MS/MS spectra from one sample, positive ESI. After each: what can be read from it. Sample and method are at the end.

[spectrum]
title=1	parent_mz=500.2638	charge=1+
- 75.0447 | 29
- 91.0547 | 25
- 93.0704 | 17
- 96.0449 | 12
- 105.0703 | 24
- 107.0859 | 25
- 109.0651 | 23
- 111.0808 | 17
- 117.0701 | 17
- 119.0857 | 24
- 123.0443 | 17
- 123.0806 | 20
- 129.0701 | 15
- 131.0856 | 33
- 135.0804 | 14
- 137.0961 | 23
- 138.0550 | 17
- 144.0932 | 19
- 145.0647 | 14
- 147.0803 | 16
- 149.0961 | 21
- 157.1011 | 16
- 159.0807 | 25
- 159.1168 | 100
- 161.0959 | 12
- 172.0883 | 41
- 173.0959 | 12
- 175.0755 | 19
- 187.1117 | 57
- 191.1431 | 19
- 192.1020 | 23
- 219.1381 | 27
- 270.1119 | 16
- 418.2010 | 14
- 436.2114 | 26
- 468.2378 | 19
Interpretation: The ion is C28H38NO7+. Confidence 0.97. It comes off at 11.2 min.
Assigned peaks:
  75.0447 C3H7O2+
  91.0547 C7H7+
  93.0704 C7H9+
  96.0449 C5H6NO+
  105.0703 C8H9+
  107.0859 C8H11+
  109.0651 C7H9O+
  111.0808 C7H11O+
  117.0701 C9H9+
  119.0857 C9H11+
  123.0443 C7H7O2+
  123.0806 C8H11O+
  129.0701 C10H9+
  131.0856 C10H11+
  135.0804 C9H11O+
  137.0961 C9H13O+
  138.0550 C7H8NO2+
  144.0932 C11H12+•
  145.0647 C10H9O+
  147.0803 C10H11O+
  149.0961 C10H13O+
  157.1011 C12H13+
  159.0807 C11H11O+
  159.1168 C12H15+
  161.0959 C11H13O+
  172.0883 C12H12O+•
  173.0959 C12H13O+
  175.0755 C11H11O2+
  187.1117 C13H15O+
  191.1431 C13H19O+
  192.1020 C11H14NO2+
  219.1381 C14H19O2+
  418.2010 C26H28NO4+ (loss of C2H10O3)
  436.2114 C26H30NO5+ (loss of C2H8O2)
  468.2378 C27H34NO6+ (loss of CH4O)

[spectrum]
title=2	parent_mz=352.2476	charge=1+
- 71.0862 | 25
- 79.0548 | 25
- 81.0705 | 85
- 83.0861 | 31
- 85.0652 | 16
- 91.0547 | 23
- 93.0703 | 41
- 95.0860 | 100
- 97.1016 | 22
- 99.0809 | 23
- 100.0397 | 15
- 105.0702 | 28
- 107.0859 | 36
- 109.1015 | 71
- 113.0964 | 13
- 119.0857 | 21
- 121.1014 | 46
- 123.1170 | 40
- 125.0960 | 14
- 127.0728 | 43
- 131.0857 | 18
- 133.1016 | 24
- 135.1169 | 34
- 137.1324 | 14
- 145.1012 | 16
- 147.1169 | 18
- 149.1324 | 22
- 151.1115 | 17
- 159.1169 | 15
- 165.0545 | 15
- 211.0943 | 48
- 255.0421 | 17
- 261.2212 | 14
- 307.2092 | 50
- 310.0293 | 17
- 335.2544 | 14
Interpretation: The ion is C20H34NO4+. Confidence 1.00. It comes off at 11.1 min.
Assigned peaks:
  71.0862 C5H11+
  79.0548 C6H7+
  81.0705 C6H9+
  83.0861 C6H11+
  85.0652 C5H9O+
  91.0547 C7H7+
  93.0703 C7H9+
  95.0860 C7H11+
  97.1016 C7H13+
  99.0809 C6H11O+
  100.0397 C4H6NO2+
  105.0702 C8H9+
  107.0859 C8H11+
  109.1015 C8H13+
  113.0964 C7H13O+
  119.0857 C9H11+
  121.1014 C9H13+
  123.1170 C9H15+
  125.0960 C8H13O+
  131.0857 C10H11+
  133.1016 C10H13+
  135.1169 C10H15+
  137.1324 C10H17+
  145.1012 C11H13+
  147.1169 C11H15+
  149.1324 C11H17+
  151.1115 C10H15O+
  159.1169 C12H15+ (loss of C8H19NO4)
  165.0545 C9H9O3+ (loss of C11H25NO)
  261.2212 C18H29O+ (loss of C2H5NO3)

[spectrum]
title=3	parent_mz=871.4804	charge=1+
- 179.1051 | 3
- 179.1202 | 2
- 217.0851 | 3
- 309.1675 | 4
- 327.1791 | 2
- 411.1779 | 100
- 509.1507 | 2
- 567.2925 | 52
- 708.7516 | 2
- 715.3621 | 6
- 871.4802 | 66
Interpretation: Ion C46H72NaO14+, likely [M+Na]+ of C46H72O14; structure open. Class: Macrolides and analogues. Confidence 0.97. It comes off at 11.3 min.
Ranked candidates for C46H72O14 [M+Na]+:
  CC(O)C(C)C=CC(=O)C(C)C(O)C(C)C1OC(=O)C=CC=CC(C)C(C(C)C(O)C(C)C2(O)CC(OC3CC(O)C(O)C(C)O3)C(C)C(C)O2)OC(=O)C=CC=CC1C (in silico), p=0.11
  none of these, p=0.89
Assigned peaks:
  309.1675 C15H26NaO5+
  411.1779 C22H28NaO6+
  567.2925 C31H44NaO8+
  871.4802 precursor

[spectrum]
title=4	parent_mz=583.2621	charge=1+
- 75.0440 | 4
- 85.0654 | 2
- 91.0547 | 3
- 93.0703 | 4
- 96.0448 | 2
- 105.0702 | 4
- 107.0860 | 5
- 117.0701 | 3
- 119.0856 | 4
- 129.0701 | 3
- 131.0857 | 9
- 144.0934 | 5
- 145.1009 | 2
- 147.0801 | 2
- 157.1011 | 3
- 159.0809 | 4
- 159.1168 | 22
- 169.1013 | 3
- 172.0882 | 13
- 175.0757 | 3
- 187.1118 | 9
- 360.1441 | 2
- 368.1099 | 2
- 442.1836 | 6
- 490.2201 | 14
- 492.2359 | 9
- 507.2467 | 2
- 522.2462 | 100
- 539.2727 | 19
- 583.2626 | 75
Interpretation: [M+Na]+, C29H40N2O9, COc1c(O)cc2c(O)c1C=C(C)CC(OC)C(O)C(C)C=C(C)C(OC(N)=O)C(OC)C=CC=C(C)C(=O)N2, Geldanamycin [level 2]. It comes off at 11.2 min.
Assigned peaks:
  75.0440 C3H7O2+
  85.0654 C5H9O+
  93.0703 C7H9+
  96.0448 C5H6NO+
  105.0702 C8H9+
  107.0860 C8H11+
  117.0701 C9H9+
  119.0856 C9H11+
  131.0857 C10H11+
  145.1009 C11H13+
  147.0801 C10H11O+
  157.1011 C12H13+
  159.0809 C11H11O+
  159.1168 C12H15+
  169.1013 C13H13+
  172.0882 C12H12O+•
  175.0757 C11H11O2+
  187.1118 C13H15O+
  360.1441 C19H22NO6+
  368.1099 C18H19NNaO6+
  442.1836 C22H29NNaO7+ (loss of C7H11NO2)
  490.2201 C27H33NNaO6+ (loss of C2H7NO3)
  492.2359 C27H35NNaO6+ (loss of C2H5NO3)
  507.2467 C27H36N2NaO6+ (loss of C2H4O3)
  522.2462 C28H37NNaO7+ (loss of CH3NO2)
  539.2727 C28H40N2NaO7+ (loss of CO2)
  583.2626 precursor

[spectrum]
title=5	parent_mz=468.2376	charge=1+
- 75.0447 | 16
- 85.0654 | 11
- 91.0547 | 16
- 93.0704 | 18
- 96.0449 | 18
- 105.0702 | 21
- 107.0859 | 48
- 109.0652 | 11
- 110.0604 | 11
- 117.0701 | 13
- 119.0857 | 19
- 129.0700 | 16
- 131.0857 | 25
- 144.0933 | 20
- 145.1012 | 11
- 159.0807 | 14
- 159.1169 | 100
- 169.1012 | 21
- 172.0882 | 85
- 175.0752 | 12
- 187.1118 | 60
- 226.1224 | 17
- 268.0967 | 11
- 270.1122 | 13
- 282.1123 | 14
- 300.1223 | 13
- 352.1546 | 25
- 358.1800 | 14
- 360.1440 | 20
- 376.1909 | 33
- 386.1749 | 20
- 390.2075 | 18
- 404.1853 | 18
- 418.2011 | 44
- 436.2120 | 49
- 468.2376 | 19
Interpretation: The ion is C27H34NO6+. Confidence 0.99. It comes off at 11.2 min.
Ranked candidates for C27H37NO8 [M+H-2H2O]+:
  COC1CCC=C(C)C(=O)NC2=CC(=O)C(=O)C(=C2O)C2OC(C(C)C=C(C)C1O)C(OC)CC2C, p=0.16
  none of these, p=0.84
Assigned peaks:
  75.0447 C3H7O2+
  85.0654 C5H9O+
  91.0547 C7H7+
  93.0704 C7H9+
  96.0449 C5H6NO+
  105.0702 C8H9+
  107.0859 C8H11+
  109.0652 C7H9O+
  110.0604 C6H8NO+
  117.0701 C9H9+
  119.0857 C9H11+
  129.0700 C10H9+
  131.0857 C10H11+
  144.0933 C11H12+•
  145.1012 C11H13+
  159.0807 C11H11O+
  159.1169 C12H15+
  169.1012 C13H13+
  172.0882 C12H12O+•
  175.0752 C11H11O2+
  187.1118 C13H15O+
  226.1224 C15H16NO+
  268.0967 C16H14NO3+
  270.1122 C16H16NO3+ (loss of C11H18O3)
  282.1123 C17H16NO3+ (loss of C10H18O3)
  352.1546 C21H22NO4+ (loss of C6H12O2)
  358.1800 C24H24NO2+ (loss of C3H10O4)
  360.1440 C19H22NO6+ (loss of C8H12)
  376.1909 C24H26NO3+ (loss of C3H8O3)
  386.1749 C25H24NO3+ (loss of C2H10O3)
  390.2075 C25H28NO3+ (loss of C2H6O3)
  404.1853 C25H26NO4+ (loss of C2H8O2)
  418.2011 C26H28NO4+ (loss of CH6O2)
  436.2120 C26H30NO5+ (loss of CH4O)
  468.2376 precursor

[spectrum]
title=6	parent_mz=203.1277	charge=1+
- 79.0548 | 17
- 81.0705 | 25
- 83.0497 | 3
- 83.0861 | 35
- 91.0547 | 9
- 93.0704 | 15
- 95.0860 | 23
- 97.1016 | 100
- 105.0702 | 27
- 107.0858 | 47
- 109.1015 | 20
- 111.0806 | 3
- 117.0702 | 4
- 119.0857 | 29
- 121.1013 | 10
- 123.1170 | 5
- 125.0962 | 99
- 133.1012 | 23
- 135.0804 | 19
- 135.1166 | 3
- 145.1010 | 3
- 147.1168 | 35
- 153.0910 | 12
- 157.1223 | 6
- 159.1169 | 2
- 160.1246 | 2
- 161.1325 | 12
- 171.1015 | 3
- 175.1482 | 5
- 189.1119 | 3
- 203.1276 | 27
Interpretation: The ion is C10H19O4+. Possibly formed in the source. Confidence 1.00. It comes off at 11.0 min.
Assigned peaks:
  79.0548 C6H7+ (loss of C4H12O4)
  81.0705 C6H9+ (loss of C4H10O4)
  83.0861 C6H11+ (loss of C4H8O4)
  91.0547 C7H7+ (loss of C3H12O4)
  93.0704 C7H9+ (loss of C3H10O4)
  95.0860 C7H11+ (loss of C3H8O4)
  97.1016 C7H13+ (loss of C3H6O4)
  105.0702 C8H9+ (loss of C2H10O4)
  107.0858 C8H11+ (loss of C2H8O4)
  109.1015 C8H13+ (loss of C2H6O4)
  117.0702 C9H9+ (loss of CH10O4)
  119.0857 C9H11+ (loss of CH8O4)
  121.1013 C9H13+ (loss of CH6O4)
  123.1170 C9H15+ (loss of CH4O4)
  125.0962 C8H13O+ (loss of C2H6O3)
  135.0804 C9H11O+ (loss of CH8O3)
  153.0910 C9H13O2+ (loss of CH6O2)
  157.1223 C9H17O2+ (loss of CH2O2)
  203.1276 precursor

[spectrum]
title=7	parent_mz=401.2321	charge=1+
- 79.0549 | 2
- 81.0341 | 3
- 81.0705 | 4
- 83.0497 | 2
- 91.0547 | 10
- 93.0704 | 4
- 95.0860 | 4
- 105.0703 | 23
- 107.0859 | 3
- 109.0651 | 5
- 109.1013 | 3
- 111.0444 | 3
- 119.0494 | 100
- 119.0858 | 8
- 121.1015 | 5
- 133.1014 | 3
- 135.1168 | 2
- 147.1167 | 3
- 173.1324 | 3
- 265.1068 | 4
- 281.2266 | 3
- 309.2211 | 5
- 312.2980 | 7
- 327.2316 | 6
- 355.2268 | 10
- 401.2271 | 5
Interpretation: The ion is best explained as C24H33O5+. It comes off at 11.5 min.
Assigned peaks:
  91.0547 C7H7+
  95.0860 C7H11+
  105.0703 C8H9+
  109.0651 C7H9O+
  119.0494 C8H7O+
  119.0858 C9H11+
  121.1015 C9H13+
  309.2211 C22H29O+ (loss of C2H4O4)
  327.2316 C22H31O2+ (loss of C2H2O3)
  355.2268 C23H31O3+ (loss of CH2O2)

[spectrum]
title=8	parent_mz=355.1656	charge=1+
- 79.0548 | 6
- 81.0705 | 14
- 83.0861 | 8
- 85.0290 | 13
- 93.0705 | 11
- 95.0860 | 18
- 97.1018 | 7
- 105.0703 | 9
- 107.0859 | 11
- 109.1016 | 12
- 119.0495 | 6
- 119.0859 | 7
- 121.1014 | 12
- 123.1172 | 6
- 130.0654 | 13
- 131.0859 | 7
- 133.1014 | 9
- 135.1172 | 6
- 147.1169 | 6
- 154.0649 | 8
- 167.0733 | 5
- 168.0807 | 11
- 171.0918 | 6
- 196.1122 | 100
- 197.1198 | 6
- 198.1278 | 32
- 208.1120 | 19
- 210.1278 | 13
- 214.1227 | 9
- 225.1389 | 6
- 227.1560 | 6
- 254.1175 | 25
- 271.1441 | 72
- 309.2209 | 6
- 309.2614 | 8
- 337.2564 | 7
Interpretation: Ion C20H23N2O4+, likely [M+H]+ of C20H22N2O4; structure open. Confidence 0.92. It comes off at 11.5 min.
Assigned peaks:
  79.0548 C6H7+
  81.0705 C6H9+
  83.0861 C6H11+
  85.0290 C4H5O2+
  93.0705 C7H9+
  95.0860 C7H11+
  97.1018 C7H13+
  105.0703 C8H9+
  107.0859 C8H11+
  109.1016 C8H13+
  119.0495 C8H7O+
  119.0859 C9H11+
  121.1014 C9H13+
  123.1172 C9H15+
  130.0654 C9H8N+
  131.0859 C10H11+
  133.1014 C10H13+
  135.1172 C10H15+
  147.1169 C11H15+
  154.0649 C11H8N+
  168.0807 C12H10N+ (loss of C8H13NO4)
  171.0918 C11H11N2+ (loss of C9H12O4)
  196.1122 C14H14N+ (loss of C6H9NO4)
  198.1278 C14H16N+ (loss of C6H7NO4)
  208.1120 C15H14N+ (loss of C5H9NO4)
  210.1278 C15H16N+ (loss of C5H7NO4)
  214.1227 C14H16NO+ (loss of C6H7NO3)
  225.1389 C15H17N2+ (loss of C5H6O4)
  254.1175 C16H16NO2+ (loss of C4H7NO2)
  271.1441 C16H19N2O2+ (loss of C4H4O2)

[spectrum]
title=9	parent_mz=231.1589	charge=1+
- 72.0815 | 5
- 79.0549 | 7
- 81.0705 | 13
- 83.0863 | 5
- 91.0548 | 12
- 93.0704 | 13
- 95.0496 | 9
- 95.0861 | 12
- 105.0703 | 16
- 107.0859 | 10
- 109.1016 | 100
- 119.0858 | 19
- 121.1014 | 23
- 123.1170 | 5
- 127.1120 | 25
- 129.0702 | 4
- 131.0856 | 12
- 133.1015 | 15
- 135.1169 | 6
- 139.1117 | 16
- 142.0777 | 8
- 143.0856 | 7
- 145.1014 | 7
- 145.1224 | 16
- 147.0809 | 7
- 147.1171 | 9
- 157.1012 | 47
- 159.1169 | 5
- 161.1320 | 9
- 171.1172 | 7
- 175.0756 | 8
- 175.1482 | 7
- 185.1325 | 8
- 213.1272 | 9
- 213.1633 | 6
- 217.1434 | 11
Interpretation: Ion C12H23O4+, likely [M+H]+ of C12H22O4; structure open. Confidence 0.92. It comes off at 11.5 min.
Assigned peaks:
  79.0549 C6H7+ (loss of C6H16O4)
  81.0705 C6H9+ (loss of C6H14O4)
  83.0863 C6H11+ (loss of C6H12O4)
  91.0548 C7H7+ (loss of C5H16O4)
  93.0704 C7H9+ (loss of C5H14O4)
  95.0496 C6H7O+ (loss of C6H16O3)
  95.0861 C7H11+ (loss of C5H12O4)
  105.0703 C8H9+ (loss of C4H14O4)
  107.0859 C8H11+ (loss of C4H12O4)
  109.1016 C8H13+ (loss of C4H10O4)
  119.0858 C9H11+ (loss of C3H12O4)
  121.1014 C9H13+ (loss of C3H10O4)
  123.1170 C9H15+ (loss of C3H8O4)
  127.1120 C8H15O+ (loss of C4H8O3)
  129.0702 C10H9+ (loss of C2H14O4)
  131.0856 C10H11+ (loss of C2H12O4)
  133.1015 C10H13+ (loss of C2H10O4)
  135.1169 C10H15+ (loss of C2H8O4)
  139.1117 C9H15O+ (loss of C3H8O3)
  143.0856 C11H11+ (loss of CH12O4)
  145.1014 C11H13+ (loss of CH10O4)
  145.1224 C8H17O2+ (loss of C4H6O2)
  147.0809 C10H11O+ (loss of C2H12O3)
  147.1171 C11H15+ (loss of CH8O4)
  159.1169 C12H15+ (loss of H8O4)
  217.1434 C11H21O4+ (loss of CH2)

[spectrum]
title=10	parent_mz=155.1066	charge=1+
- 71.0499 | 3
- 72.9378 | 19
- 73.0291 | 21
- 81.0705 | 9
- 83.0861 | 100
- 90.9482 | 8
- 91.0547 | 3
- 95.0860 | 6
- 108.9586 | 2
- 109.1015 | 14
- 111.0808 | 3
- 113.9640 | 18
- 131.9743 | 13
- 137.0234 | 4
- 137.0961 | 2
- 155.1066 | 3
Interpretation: The ion is C9H15O2+. Confidence 0.97. It comes off at 11.3 min.
Ranked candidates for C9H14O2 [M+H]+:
  [(E)-hex-3-enyl] prop-2-enoate, C=CC(=O)OCCC=CCC, p=0.21
  none of these, p=0.79
Assigned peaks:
  73.0291 C3H5O2+ (loss of C6H10)
  81.0705 C6H9+ (loss of C3H6O2)
  83.0861 C6H11+ (loss of C3H4O2)
  95.0860 C7H11+ (loss of C2H4O2)
  109.1015 C8H13+ (loss of CH2O2)
  155.1066 precursor

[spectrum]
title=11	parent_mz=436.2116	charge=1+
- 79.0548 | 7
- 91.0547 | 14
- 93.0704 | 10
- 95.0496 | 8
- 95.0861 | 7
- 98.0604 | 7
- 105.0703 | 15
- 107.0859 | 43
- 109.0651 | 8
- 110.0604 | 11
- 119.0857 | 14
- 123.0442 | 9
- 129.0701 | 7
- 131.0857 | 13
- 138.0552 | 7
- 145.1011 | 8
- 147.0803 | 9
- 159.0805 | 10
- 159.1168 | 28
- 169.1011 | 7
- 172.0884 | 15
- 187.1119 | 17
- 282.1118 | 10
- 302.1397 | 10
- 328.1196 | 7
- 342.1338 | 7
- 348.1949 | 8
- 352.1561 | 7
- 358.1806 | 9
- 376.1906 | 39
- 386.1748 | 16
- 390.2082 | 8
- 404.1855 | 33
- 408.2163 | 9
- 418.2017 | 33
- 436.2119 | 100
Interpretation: The ion is C26H30NO5+. Confidence 1.00. Co-elutes with scan 5, which gives this ion as a fragment: possibly formed in the source. It comes off at 11.3 min.
Assigned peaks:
  79.0548 C6H7+
  91.0547 C7H7+
  93.0704 C7H9+
  95.0496 C6H7O+
  95.0861 C7H11+
  98.0604 C5H8NO+
  105.0703 C8H9+
  107.0859 C8H11+
  109.0651 C7H9O+
  110.0604 C6H8NO+
  119.0857 C9H11+
  123.0442 C7H7O2+
  129.0701 C10H9+
  131.0857 C10H11+
  138.0552 C7H8NO2+
  145.1011 C11H13+
  147.0803 C10H11O+
  159.0805 C11H11O+
  159.1168 C12H15+
  169.1011 C13H13+
  172.0884 C12H12O+•
  187.1119 C13H15O+
  302.1397 C17H20NO4+ (loss of C9H10O)
  328.1196 C18H18NO5+ (loss of C8H12)
  342.1338 C19H20NO5+ (loss of C7H10)
  352.1561 C21H22NO4+ (loss of C5H8O)
  358.1806 C24H24NO2+ (loss of C2H6O3)
  376.1906 C24H26NO3+ (loss of C2H4O2)
  386.1748 C25H24NO3+ (loss of CH6O2)
  390.2082 C25H28NO3+ (loss of CH2O2)
  404.1855 C25H26NO4+ (loss of CH4O)
  408.2163 C25H30NO4+ (loss of CO)
  418.2017 C26H28NO4+ (loss of H2O)
  436.2119 precursor

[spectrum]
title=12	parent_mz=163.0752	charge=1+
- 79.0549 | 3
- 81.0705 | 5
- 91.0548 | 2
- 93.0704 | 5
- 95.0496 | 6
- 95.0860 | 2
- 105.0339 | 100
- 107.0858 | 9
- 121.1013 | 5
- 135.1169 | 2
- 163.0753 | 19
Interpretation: The ion is C10H11O2+. Confidence 1.00. It comes off at 11.1 min.
Assigned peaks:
  81.0705 C6H9+ (loss of C4H2O2)
  93.0704 C7H9+ (loss of C3H2O2)
  95.0496 C6H7O+ (loss of C4H4O)
  105.0339 C7H5O+ (loss of C3H6O)
  107.0858 C8H11+ (loss of C2O2)
  163.0753 precursor

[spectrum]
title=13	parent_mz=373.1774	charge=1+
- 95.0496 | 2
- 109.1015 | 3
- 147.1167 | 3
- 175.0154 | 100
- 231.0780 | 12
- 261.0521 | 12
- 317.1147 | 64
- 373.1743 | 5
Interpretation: The ion is C20H30KO4+. Another ion of the same compound would help confirm this. Confidence 0.91. It comes off at 11.1 min.
Assigned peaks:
  175.0154 C8H8KO2+ (loss of C12H22O2)
  231.0780 C12H16KO2+ (loss of C8H14O2)
  261.0521 C12H14KO4+ (loss of C8H16)
  317.1147 C16H22KO4+ (loss of C4H8)
  373.1743 precursor

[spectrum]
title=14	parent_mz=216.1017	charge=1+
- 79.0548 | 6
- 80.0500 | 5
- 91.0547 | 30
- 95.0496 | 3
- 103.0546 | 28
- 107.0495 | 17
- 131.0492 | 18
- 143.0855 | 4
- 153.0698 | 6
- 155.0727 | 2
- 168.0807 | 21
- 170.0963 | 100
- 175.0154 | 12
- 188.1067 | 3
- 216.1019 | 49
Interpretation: Putatively 3-phenyl-2-pyrrolylpropanoic acid (C13H13NO2, [M+H]+): O=C(O)C(Cc1ccccc1)n1cccc1. It comes off at 11.1 min.
Assigned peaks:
  79.0548 C6H7+ (loss of C7H7NO2)
  80.0500 C5H6N+ (loss of C8H8O2)
  91.0547 C7H7+ benzyl/tropylium
  103.0546 C8H7+ (loss of C5H7NO2)
  107.0495 C7H7O+ (loss of C6H7NO)
  131.0492 C9H7O+ (loss of C4H7NO)
  143.0855 C11H11+ (loss of C2H3NO2)
  153.0698 C12H9+ (loss of CH5NO2)
  168.0807 C12H10N+ (loss of CH4O2)
  170.0963 C12H12N+ (loss of CH2O2)
  188.1067 C12H14NO+ (loss of CO)
  216.1019 precursor

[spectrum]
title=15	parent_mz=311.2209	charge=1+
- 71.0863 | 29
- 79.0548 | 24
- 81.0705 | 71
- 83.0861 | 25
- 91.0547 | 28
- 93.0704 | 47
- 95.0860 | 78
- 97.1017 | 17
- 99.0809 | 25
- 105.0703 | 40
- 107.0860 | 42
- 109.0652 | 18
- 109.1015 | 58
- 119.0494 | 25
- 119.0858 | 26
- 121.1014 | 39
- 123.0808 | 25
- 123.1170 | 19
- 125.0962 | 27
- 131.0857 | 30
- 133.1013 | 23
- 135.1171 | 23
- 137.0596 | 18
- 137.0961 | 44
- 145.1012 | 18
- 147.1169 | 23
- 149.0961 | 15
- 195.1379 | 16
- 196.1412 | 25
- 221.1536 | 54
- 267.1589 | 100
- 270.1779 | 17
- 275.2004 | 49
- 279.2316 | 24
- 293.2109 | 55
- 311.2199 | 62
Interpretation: Unknown. It comes off at 11.4 min.

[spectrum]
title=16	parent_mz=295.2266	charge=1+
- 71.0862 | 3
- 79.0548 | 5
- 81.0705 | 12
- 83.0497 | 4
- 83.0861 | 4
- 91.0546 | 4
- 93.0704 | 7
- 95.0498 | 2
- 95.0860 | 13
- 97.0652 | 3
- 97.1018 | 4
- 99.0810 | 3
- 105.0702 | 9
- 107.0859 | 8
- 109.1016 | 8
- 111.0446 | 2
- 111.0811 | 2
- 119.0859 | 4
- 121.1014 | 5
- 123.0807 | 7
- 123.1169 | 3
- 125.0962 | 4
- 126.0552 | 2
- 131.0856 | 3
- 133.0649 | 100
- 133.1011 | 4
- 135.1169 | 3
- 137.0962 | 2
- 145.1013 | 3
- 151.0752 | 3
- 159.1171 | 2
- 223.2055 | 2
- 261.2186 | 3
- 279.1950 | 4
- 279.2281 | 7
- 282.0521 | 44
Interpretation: The ion is C18H31O3+. Confidence 0.93. It comes off at 11.0 min.
Assigned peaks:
  79.0548 C6H7+
  81.0705 C6H9+
  83.0861 C6H11+
  93.0704 C7H9+
  95.0860 C7H11+
  105.0702 C8H9+ (loss of C10H22O3)
  107.0859 C8H11+ (loss of C10H20O3)
  109.1016 C8H13+ (loss of C10H18O3)
  119.0859 C9H11+ (loss of C9H20O3)
  121.1014 C9H13+ (loss of C9H18O3)
  123.0807 C8H11O+ (loss of C10H20O2)
  133.0649 C9H9O+ (loss of C9H22O2)

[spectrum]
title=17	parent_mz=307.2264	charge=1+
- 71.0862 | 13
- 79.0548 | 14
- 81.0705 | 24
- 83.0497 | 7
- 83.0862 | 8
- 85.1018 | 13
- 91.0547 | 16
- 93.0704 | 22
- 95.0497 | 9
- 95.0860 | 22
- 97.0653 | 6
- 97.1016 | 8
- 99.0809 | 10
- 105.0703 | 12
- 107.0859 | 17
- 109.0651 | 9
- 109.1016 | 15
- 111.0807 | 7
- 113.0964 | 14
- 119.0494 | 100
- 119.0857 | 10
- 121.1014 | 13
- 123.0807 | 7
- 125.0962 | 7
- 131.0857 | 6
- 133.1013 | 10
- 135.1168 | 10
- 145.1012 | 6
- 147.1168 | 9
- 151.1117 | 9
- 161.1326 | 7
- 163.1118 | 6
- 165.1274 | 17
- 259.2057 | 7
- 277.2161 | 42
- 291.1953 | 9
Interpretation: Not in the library, but it fragments like FA 18:3;O offset by +12.0000 = +C. Ion C19H31O3+, neutral C19H30O3. The formula is firmer than the structure. It comes off at 11.4 min.
Assigned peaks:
  71.0862 C5H11+
  79.0548 C6H7+
  81.0705 C6H9+
  83.0497 C5H7O+
  83.0862 C6H11+
  85.1018 C6H13+
  91.0547 C7H7+
  93.0704 C7H9+
  95.0497 C6H7O+
  95.0860 C7H11+
  97.0653 C6H9O+
  97.1016 C7H13+
  99.0809 C6H11O+
  105.0703 C8H9+
  107.0859 C8H11+
  109.0651 C7H9O+ (loss of C12H22O2)
  109.1016 C8H13+ (loss of C11H18O3)
  111.0807 C7H11O+ (loss of C12H20O2)
  113.0964 C7H13O+ (loss of C12H18O2)
  119.0494 C8H7O+ (loss of C11H24O2)
  119.0857 C9H11+ (loss of C10H20O3)
  121.1014 C9H13+ (loss of C10H18O3)
  123.0807 C8H11O+ (loss of C11H20O2)
  125.0962 C8H13O+ (loss of C11H18O2)
  131.0857 C10H11+ (loss of C9H20O3)
  133.1013 C10H13+ (loss of C9H18O3)
  135.1168 C10H15+ (loss of C9H16O3)
  145.1012 C11H13+ (loss of C8H18O3)
  147.1168 C11H15+ (loss of C8H16O3)
  151.1117 C10H15O+ (loss of C9H16O2)
  161.1326 C12H17+ (loss of C7H14O3)
  163.1118 C11H15O+ (loss of C8H16O2)
  165.1274 C11H17O+ (loss of C8H14O2)
  277.2161 C18H29O2+ (loss of CH2O)

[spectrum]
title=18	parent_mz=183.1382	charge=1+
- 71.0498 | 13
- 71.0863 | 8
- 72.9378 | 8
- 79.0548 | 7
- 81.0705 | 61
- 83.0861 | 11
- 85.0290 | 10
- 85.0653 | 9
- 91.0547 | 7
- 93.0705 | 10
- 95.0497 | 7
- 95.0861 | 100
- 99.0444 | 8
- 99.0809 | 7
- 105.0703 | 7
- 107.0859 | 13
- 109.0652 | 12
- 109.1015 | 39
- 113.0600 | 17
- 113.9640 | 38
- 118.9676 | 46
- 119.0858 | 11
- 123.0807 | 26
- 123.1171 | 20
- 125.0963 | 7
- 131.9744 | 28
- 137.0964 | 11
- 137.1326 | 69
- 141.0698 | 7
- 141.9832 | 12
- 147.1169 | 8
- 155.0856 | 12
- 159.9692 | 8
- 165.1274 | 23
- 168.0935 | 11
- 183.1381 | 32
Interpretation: The ion is C11H19O2+. Confidence 1.00. It comes off at 11.3 min.
Assigned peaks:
  71.0498 C4H7O+ (loss of C7H12O)
  71.0863 C5H11+ (loss of C6H8O2)
  79.0548 C6H7+ (loss of C5H12O2)
  81.0705 C6H9+ (loss of C5H10O2)
  83.0861 C6H11+ (loss of C5H8O2)
  85.0290 C4H5O2+ (loss of C7H14)
  85.0653 C5H9O+ (loss of C6H10O)
  91.0547 C7H7+ (loss of C4H12O2)
  93.0705 C7H9+ (loss of C4H10O2)
  95.0497 C6H7O+ (loss of C5H12O)
  95.0861 C7H11+ (loss of C4H8O2)
  99.0444 C5H7O2+ (loss of C6H12)
  99.0809 C6H11O+ (loss of C5H8O)
  105.0703 C8H9+ (loss of C3H10O2)
  107.0859 C8H11+ (loss of C3H8O2)
  109.0652 C7H9O+ (loss of C4H10O)
  109.1015 C8H13+ (loss of C3H6O2)
  113.0600 C6H9O2+ (loss of C5H10)
  119.0858 C9H11+ (loss of C2H8O2)
  123.0807 C8H11O+ (loss of C3H8O)
  123.1171 C9H15+ (loss of C2H4O2)
  125.0963 C8H13O+ (loss of C3H6O)
  137.0964 C9H13O+ (loss of C2H6O)
  137.1326 C10H17+ (loss of CH2O2)
  147.1169 C11H15+ (loss of 2 H2O)
  165.1274 C11H17O+ (loss of H2O)
  183.1381 precursor

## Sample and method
Study organism: Streptomyces
Mass spectrometer: Q Exactive
Extract: methanol
Data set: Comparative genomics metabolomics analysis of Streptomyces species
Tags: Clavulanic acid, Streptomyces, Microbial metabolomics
